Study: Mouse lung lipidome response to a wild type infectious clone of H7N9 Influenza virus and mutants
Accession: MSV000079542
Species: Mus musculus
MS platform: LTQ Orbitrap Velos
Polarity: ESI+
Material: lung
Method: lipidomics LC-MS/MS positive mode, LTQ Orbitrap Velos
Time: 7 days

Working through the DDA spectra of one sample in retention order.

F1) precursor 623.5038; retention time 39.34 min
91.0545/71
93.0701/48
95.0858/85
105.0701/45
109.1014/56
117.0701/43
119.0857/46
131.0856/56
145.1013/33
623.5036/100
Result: C41H67O4+; most likely C41H68O5 as [M+H-H2O]+. No structure assigned. Likely class: Glycerolipids.
Assigned peaks: 91.0545 = C7H7+ | 93.0701 = C7H9+ | 95.0858 = C7H11+ | 105.0701 = C8H9+ | 109.1014 = C8H13+ | 117.0701 = C9H9+ | 119.0857 = C9H11+ | 131.0856 = C10H11+ | 145.1013 = C11H13+ | 623.5036 = C41H67O4+ (precursor)

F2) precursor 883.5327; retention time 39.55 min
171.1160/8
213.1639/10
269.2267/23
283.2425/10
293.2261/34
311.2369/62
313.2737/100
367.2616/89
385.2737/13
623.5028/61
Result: [M+H]+ of PI 38:6, C47H79O13P.
Assigned peaks: 213.1639 = C16H21+ | 269.2267 = C20H29+ | 283.2425 = C21H31+ | 293.2261 = C22H29+ | 311.2369 = C22H31O+ | 313.2737 = C19H37O3+ | 367.2616 = C18H40O5P+

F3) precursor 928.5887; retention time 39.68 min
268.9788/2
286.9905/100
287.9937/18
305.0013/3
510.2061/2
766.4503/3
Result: No annotation.

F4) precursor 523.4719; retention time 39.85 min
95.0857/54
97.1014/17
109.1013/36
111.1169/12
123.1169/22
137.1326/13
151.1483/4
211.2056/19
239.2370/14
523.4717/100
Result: Ion formula C33H63O4+; adduct and structure open. Likely class: Glycerolipids.
Assigned peaks: 95.0857 = C7H11+ | 97.1014 = C7H13+ | 109.1013 = C8H13+ | 111.1169 = C8H15+ | 123.1169 = C9H15+ | 137.1326 = C10H17+ | 151.1483 = C11H19+ | 211.2056 = C14H27O+ | 239.2370 = C16H31O+ | 523.4717 = C33H63O4+ (precursor)

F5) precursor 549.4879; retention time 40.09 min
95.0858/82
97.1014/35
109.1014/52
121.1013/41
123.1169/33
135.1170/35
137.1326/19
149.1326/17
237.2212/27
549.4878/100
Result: C35H65O4+; most likely C35H66O5 as [M+H-H2O]+. No structure assigned. Likely class: Glycerolipids.
Assigned peaks: 95.0858 = C7H11+ | 97.1014 = C7H13+ | 109.1014 = C8H13+ | 121.1013 = C9H13+ | 123.1169 = C9H15+ | 135.1170 = C10H15+ | 137.1326 = C10H17+ | 149.1326 = C11H17+ | 237.2212 = C16H29O+ | 549.4878 = C35H65O4+ (precursor)

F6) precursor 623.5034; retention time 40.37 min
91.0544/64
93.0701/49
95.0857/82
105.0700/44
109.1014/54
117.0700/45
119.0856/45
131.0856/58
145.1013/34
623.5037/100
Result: C41H67O4+; most likely C41H68O5 as [M+H-H2O]+. No structure assigned. Likely class: Glycerolipids.
Assigned peaks: 91.0544 = C7H7+ | 93.0701 = C7H9+ | 95.0857 = C7H11+ | 105.0700 = C8H9+ | 109.1014 = C8H13+ | 117.0700 = C9H9+ | 119.0856 = C9H11+ | 131.0856 = C10H11+ | 145.1013 = C11H13+ | 623.5037 = C41H67O4+ (precursor)

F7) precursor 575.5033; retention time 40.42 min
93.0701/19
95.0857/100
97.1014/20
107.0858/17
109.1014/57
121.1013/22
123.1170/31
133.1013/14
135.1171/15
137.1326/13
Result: Ion formula C37H67O4+; adduct and structure open. Likely class: Glycerolipids.
Assigned peaks: 93.0701 = C7H9+ | 95.0857 = C7H11+ | 97.1014 = C7H13+ | 107.0858 = C8H11+ | 109.1014 = C8H13+ | 121.1013 = C9H13+ | 123.1170 = C9H15+ | 133.1013 = C10H13+ | 135.1171 = C10H15+ | 137.1326 = C10H17+

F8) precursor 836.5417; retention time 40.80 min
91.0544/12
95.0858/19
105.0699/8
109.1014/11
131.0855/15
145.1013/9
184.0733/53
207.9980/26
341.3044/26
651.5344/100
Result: phosphatidylserine; PS 40:6; C46H78NO10P; [M+H]+.
Assigned peaks: 91.0544 = C7H7+ | 95.0858 = C7H11+ | 105.0699 = C8H9+ | 109.1014 = C8H13+ | 131.0855 = C10H11+ | 145.1013 = C11H13+ | 341.3044 = C21H41O3+

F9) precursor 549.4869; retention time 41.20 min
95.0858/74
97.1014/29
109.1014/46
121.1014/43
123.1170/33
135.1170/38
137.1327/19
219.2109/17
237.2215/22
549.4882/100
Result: Ion formula C35H65O4+; adduct and structure open. Likely class: Glycerolipids.
Assigned peaks: 95.0858 = C7H11+ | 97.1014 = C7H13+ | 109.1014 = C8H13+ | 121.1014 = C9H13+ | 123.1170 = C9H15+ | 135.1170 = C10H15+ | 137.1327 = C10H17+ | 219.2109 = C16H27+ | 237.2215 = C16H29O+ | 549.4882 = C35H65O4+ (precursor)

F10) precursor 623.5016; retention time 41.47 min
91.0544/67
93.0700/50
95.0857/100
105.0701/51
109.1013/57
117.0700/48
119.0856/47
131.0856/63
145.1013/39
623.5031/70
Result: C41H67O4+; most likely C41H68O5 as [M+H-H2O]+. No structure assigned. Likely class: Glycerolipids.
Assigned peaks: 91.0544 = C7H7+ | 93.0700 = C7H9+ | 95.0857 = C7H11+ | 105.0701 = C8H9+ | 109.1013 = C8H13+ | 117.0700 = C9H9+ | 119.0856 = C9H11+ | 131.0856 = C10H11+ | 145.1013 = C11H13+ | 623.5031 = C41H67O4+ (precursor)

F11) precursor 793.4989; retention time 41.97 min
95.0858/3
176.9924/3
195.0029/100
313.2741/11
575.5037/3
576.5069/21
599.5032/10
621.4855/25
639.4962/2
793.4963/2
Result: C42H75NaO10P+; most likely C42H75O10P as [M+Na]+. No structure assigned. Likely class: Glycerophospholipids.
Assigned peaks: 195.0029 = C3H9NaO6P+ | 313.2741 = C19H37O3+ | 793.4963 = C42H75NaO10P+ (precursor)

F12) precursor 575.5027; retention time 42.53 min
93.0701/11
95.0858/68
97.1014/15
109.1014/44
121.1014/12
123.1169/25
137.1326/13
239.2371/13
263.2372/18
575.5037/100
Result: Ion formula C37H67O4+; adduct and structure open. Likely class: Glycerolipids.
Assigned peaks: 93.0701 = C7H9+ | 95.0858 = C7H11+ | 97.1014 = C7H13+ | 109.1014 = C8H13+ | 121.1014 = C9H13+ | 123.1169 = C9H15+ | 137.1326 = C10H17+ | 239.2371 = C16H31O+ | 263.2372 = C18H31O+ | 575.5037 = C37H67O4+ (precursor)

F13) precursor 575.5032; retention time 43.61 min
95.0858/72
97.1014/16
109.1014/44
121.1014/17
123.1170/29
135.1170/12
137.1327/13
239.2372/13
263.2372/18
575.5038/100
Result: C37H67O4+; most likely C37H68O5 as [M+H-H2O]+. No structure assigned. Likely class: Glycerolipids.
Assigned peaks: 95.0858 = C7H11+ | 97.1014 = C7H13+ | 109.1014 = C8H13+ | 121.1014 = C9H13+ | 123.1170 = C9H15+ | 135.1170 = C10H15+ | 137.1327 = C10H17+ | 239.2372 = C16H31O+ | 263.2372 = C18H31O+ | 575.5038 = C37H67O4+ (precursor)

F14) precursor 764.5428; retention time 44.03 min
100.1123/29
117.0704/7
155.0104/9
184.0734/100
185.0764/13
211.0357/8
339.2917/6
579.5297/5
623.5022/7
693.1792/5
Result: [M+H]+ of PS 34:0, C40H78NO10P.
Assigned peaks: 100.1123 = C6H14N+ | 117.0704 = C9H9+ | 155.0104 = C3H8O5P+ | 184.0734 = C5H15NO4P+ | 623.5022 = C34H72O7P+

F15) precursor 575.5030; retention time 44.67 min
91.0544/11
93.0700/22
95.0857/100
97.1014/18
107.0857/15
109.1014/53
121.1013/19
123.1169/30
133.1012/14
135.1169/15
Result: Ion formula C37H67O4+; adduct and structure open. Likely class: Glycerolipids.
Assigned peaks: 91.0544 = C7H7+ | 93.0700 = C7H9+ | 95.0857 = C7H11+ | 97.1014 = C7H13+ | 107.0857 = C8H11+ | 109.1014 = C8H13+ | 121.1013 = C9H13+ | 123.1169 = C9H15+ | 133.1012 = C10H13+ | 135.1169 = C10H15+

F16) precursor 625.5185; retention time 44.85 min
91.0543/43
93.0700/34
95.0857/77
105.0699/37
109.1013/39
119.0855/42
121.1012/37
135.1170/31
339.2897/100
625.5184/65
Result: C41H69O4+; most likely C41H70O5 as [M+H-H2O]+. No structure assigned. Likely class: Glycerolipids.
Assigned peaks: 91.0543 = C7H7+ | 93.0700 = C7H9+ | 95.0857 = C7H11+ | 105.0699 = C8H9+ | 109.1013 = C8H13+ | 119.0855 = C9H11+ | 121.1012 = C9H13+ | 135.1170 = C10H15+ | 339.2897 = C21H39O3+ | 625.5184 = C41H69O4+ (precursor)

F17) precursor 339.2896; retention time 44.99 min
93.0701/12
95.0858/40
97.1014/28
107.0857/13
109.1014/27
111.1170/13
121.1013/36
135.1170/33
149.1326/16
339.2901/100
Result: Ion formula C21H39O3+; adduct and structure open.
Assigned peaks: 93.0701 = C7H9+ | 95.0858 = C7H11+ | 97.1014 = C7H13+ | 107.0857 = C8H11+ | 109.1014 = C8H13+ | 111.1170 = C8H15+ | 121.1013 = C9H13+ | 135.1170 = C10H15+ | 149.1326 = C11H17+ | 339.2901 = C21H39O3+ (precursor)

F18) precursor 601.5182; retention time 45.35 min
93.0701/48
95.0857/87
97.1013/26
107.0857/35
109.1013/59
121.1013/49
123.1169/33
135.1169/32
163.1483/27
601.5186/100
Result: C39H69O4+; most likely C39H70O5 as [M+H-H2O]+. No structure assigned. Likely class: Glycerolipids.
Assigned peaks: 93.0701 = C7H9+ | 95.0857 = C7H11+ | 97.1013 = C7H13+ | 107.0857 = C8H11+ | 109.1013 = C8H13+ | 121.1013 = C9H13+ | 123.1169 = C9H15+ | 135.1169 = C10H15+ | 163.1483 = C12H19+ | 601.5186 = C39H69O4+ (precursor)

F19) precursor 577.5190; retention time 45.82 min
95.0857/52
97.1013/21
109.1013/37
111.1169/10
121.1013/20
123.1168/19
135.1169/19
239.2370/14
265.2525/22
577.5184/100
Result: Ion formula C37H69O4+; adduct and structure open. Likely class: Glycerolipids.
Assigned peaks: 95.0857 = C7H11+ | 97.1013 = C7H13+ | 109.1013 = C8H13+ | 111.1169 = C8H15+ | 121.1013 = C9H13+ | 123.1168 = C9H15+ | 135.1169 = C10H15+ | 239.2370 = C16H31O+ | 265.2525 = C18H33O+ | 577.5184 = C37H69O4+ (precursor)

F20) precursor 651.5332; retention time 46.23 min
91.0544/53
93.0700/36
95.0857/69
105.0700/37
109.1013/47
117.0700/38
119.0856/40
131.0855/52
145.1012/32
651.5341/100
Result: C43H71O4+; most likely C43H72O5 as [M+H-H2O]+. No structure assigned. Likely class: Glycerolipids.
Assigned peaks: 91.0544 = C7H7+ | 93.0700 = C7H9+ | 95.0857 = C7H11+ | 105.0700 = C8H9+ | 109.1013 = C8H13+ | 117.0700 = C9H9+ | 119.0856 = C9H11+ | 131.0855 = C10H11+ | 145.1012 = C11H13+ | 651.5341 = C43H71O4+ (precursor)

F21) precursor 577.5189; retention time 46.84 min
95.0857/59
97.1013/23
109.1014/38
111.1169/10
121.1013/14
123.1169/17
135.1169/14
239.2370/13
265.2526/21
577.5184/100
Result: Ion formula C37H69O4+; adduct and structure open. Likely class: Glycerolipids.
Assigned peaks: 95.0857 = C7H11+ | 97.1013 = C7H13+ | 109.1014 = C8H13+ | 111.1169 = C8H15+ | 121.1013 = C9H13+ | 123.1169 = C9H15+ | 135.1169 = C10H15+ | 239.2370 = C16H31O+ | 265.2526 = C18H33O+ | 577.5184 = C37H69O4+ (precursor)

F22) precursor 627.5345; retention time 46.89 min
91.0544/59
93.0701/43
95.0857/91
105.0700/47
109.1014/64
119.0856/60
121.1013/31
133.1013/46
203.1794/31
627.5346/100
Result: C41H71O4+; most likely C41H72O5 as [M+H-H2O]+. No structure assigned. Likely class: Glycerolipids.
Assigned peaks: 91.0544 = C7H7+ | 93.0701 = C7H9+ | 95.0857 = C7H11+ | 105.0700 = C8H9+ | 109.1014 = C8H13+ | 119.0856 = C9H11+ | 121.1013 = C9H13+ | 133.1013 = C10H13+ | 203.1794 = C15H23+ | 627.5346 = C41H71O4+ (precursor)

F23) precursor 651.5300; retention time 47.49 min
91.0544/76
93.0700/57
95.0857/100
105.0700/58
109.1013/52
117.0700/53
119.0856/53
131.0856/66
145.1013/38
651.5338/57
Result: C43H71O4+; most likely C43H72O5 as [M+H-H2O]+. No structure assigned. Likely class: Glycerolipids.
Assigned peaks: 91.0544 = C7H7+ | 93.0700 = C7H9+ | 95.0857 = C7H11+ | 105.0700 = C8H9+ | 109.1013 = C8H13+ | 117.0700 = C9H9+ | 119.0856 = C9H11+ | 131.0856 = C10H11+ | 145.1013 = C11H13+ | 651.5338 = C43H71O4+ (precursor)

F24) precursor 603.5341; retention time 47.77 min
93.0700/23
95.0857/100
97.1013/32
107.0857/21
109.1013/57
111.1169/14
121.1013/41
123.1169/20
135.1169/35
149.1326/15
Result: C39H71O4+; most likely C39H72O5 as [M+H-H2O]+. No structure assigned. Likely class: Glycerolipids.
Assigned peaks: 93.0700 = C7H9+ | 95.0857 = C7H11+ | 97.1013 = C7H13+ | 107.0857 = C8H11+ | 109.1013 = C8H13+ | 111.1169 = C8H15+ | 121.1013 = C9H13+ | 123.1169 = C9H15+ | 135.1169 = C10H15+ | 149.1326 = C11H17+

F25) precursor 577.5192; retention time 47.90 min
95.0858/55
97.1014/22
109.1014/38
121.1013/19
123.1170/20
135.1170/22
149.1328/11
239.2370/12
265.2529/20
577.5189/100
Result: Ion formula C37H69O4+; adduct and structure open. Likely class: Glycerolipids.
Assigned peaks: 95.0858 = C7H11+ | 97.1014 = C7H13+ | 109.1014 = C8H13+ | 121.1013 = C9H13+ | 123.1170 = C9H15+ | 135.1170 = C10H15+ | 149.1328 = C11H17+ | 239.2370 = C16H31O+ | 265.2529 = C18H33O+ | 577.5189 = C37H69O4+ (precursor)

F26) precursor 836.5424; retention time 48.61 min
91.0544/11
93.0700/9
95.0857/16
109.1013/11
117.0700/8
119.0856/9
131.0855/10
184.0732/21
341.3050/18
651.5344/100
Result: [M+H]+ of PS 40:6, C46H78NO10P (rule-based lipid annotation).
Assigned peaks: 91.0544 = C7H7+ | 93.0700 = C7H9+ | 95.0857 = C7H11+ | 109.1013 = C8H13+ | 117.0700 = C9H9+ | 119.0856 = C9H11+ | 131.0855 = C10H11+ | 341.3050 = C21H41O3+

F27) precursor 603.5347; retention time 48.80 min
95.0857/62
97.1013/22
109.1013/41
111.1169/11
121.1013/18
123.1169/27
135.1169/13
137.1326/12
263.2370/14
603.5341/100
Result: C39H71O4+; most likely C39H72O5 as [M+H-H2O]+. No structure assigned. Likely class: Glycerolipids.
Assigned peaks: 95.0857 = C7H11+ | 97.1013 = C7H13+ | 109.1013 = C8H13+ | 111.1169 = C8H15+ | 121.1013 = C9H13+ | 123.1169 = C9H15+ | 135.1169 = C10H15+ | 137.1326 = C10H17+ | 263.2370 = C18H31O+ | 603.5341 = C39H71O4+ (precursor)

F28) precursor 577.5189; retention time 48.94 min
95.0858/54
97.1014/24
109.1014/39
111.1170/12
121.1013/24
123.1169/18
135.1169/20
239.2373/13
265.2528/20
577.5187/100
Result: Ion formula C37H69O4+; adduct and structure open. Likely class: Glycerolipids.
Assigned peaks: 95.0858 = C7H11+ | 97.1014 = C7H13+ | 109.1014 = C8H13+ | 111.1170 = C8H15+ | 121.1013 = C9H13+ | 123.1169 = C9H15+ | 135.1169 = C10H15+ | 239.2373 = C16H31O+ | 265.2528 = C18H33O+ | 577.5187 = C37H69O4+ (precursor)

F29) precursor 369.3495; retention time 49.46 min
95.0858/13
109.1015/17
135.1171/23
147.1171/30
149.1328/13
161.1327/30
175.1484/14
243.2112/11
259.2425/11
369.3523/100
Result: Ion formula C27H45+; adduct and structure open. Likely class: Steroids and steroid derivatives.
Assigned peaks: 95.0858 = C7H11+ | 109.1015 = C8H13+ | 135.1171 = C10H15+ | 147.1171 = C11H15+ | 149.1328 = C11H17+ | 161.1327 = C12H17+ | 175.1484 = C13H19+ | 243.2112 = C18H27+ | 259.2425 = C19H31+ | 369.3523 = C27H45+ (precursor)

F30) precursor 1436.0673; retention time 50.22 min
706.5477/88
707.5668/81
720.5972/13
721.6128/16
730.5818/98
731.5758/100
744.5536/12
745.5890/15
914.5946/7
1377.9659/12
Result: Unknown.

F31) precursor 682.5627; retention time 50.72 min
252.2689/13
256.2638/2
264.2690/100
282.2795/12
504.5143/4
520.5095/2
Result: C40H76NO7+; most likely C40H77NO8 as [M+H-H2O]+. No structure assigned. Likely class: Sphingolipids.
Assigned peaks: 252.2689 = C17H34N+ | 264.2690 = C18H34N+ | 282.2795 = C18H36NO+

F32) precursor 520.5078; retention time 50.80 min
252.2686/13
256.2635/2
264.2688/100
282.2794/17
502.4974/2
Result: Ion formula C34H66NO2+; adduct and structure open. Likely class: Sphingolipids.
Assigned peaks: 252.2686 = C17H34N+ | 264.2688 = C18H34N+ | 282.2794 = C18H36NO+

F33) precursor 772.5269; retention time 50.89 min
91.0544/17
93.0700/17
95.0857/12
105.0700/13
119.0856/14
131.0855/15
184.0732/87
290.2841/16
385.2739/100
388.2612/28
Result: Ion formula C45H75NO7P+; adduct and structure open. Likely class: Glycerophospholipids.
Assigned peaks: 91.0544 = C7H7+ | 93.0700 = C7H9+ | 95.0857 = C7H11+ | 105.0700 = C8H9+ | 119.0856 = C9H11+ | 131.0855 = C10H11+ | 184.0732 = C5H15NO4P+ | 290.2841 = C20H36N+ | 388.2612 = C20H39NO4P+

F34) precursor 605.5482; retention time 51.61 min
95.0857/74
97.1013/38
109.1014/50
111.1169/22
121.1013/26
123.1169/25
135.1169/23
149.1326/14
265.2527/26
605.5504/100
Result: C39H73O4+; most likely C39H74O5 as [M+H-H2O]+. No structure assigned. Likely class: Glycerolipids.
Assigned peaks: 95.0857 = C7H11+ | 97.1013 = C7H13+ | 109.1014 = C8H13+ | 111.1169 = C8H15+ | 121.1013 = C9H13+ | 123.1169 = C9H15+ | 135.1169 = C10H15+ | 149.1326 = C11H17+ | 265.2527 = C18H33O+ | 605.5504 = C39H73O4+ (precursor)

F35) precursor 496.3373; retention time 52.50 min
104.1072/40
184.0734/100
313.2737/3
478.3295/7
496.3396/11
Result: Level 3: LPC 16:0 | C24H50NO7P | [M+H]+.
Assigned peaks: 104.1072 = C5H14NO+ | 184.0734 = C5H15NO4P+ | 478.3295 = C24H49NO6P+ loss of H2O | 496.3396 = C24H51NO7P+ (precursor)

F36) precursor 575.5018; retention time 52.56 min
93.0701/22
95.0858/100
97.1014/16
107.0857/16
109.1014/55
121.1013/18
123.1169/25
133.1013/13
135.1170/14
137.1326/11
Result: C37H67O4+; most likely C37H68O5 as [M+H-H2O]+. No structure assigned. Likely class: Glycerolipids.
Assigned peaks: 93.0701 = C7H9+ | 95.0858 = C7H11+ | 97.1014 = C7H13+ | 107.0857 = C8H11+ | 109.1014 = C8H13+ | 121.1013 = C9H13+ | 123.1169 = C9H15+ | 133.1013 = C10H13+ | 135.1170 = C10H15+ | 137.1326 = C10H17+

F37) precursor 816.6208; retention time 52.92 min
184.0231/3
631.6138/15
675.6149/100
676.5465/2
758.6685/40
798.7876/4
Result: Unassigned.

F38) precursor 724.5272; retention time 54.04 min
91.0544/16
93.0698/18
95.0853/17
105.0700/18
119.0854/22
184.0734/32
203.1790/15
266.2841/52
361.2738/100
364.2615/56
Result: Ion formula C41H75NO7P+; adduct and structure open. Likely class: Glycerophospholipids.
Assigned peaks: 91.0544 = C7H7+ | 93.0698 = C7H9+ | 95.0853 = C7H11+ | 105.0700 = C8H9+ | 119.0854 = C9H11+ | 184.0734 = C5H15NO4P+ | 203.1790 = C15H23+ | 266.2841 = C18H36N+ | 361.2738 = C23H37O3+ | 364.2615 = C18H39NO4P+
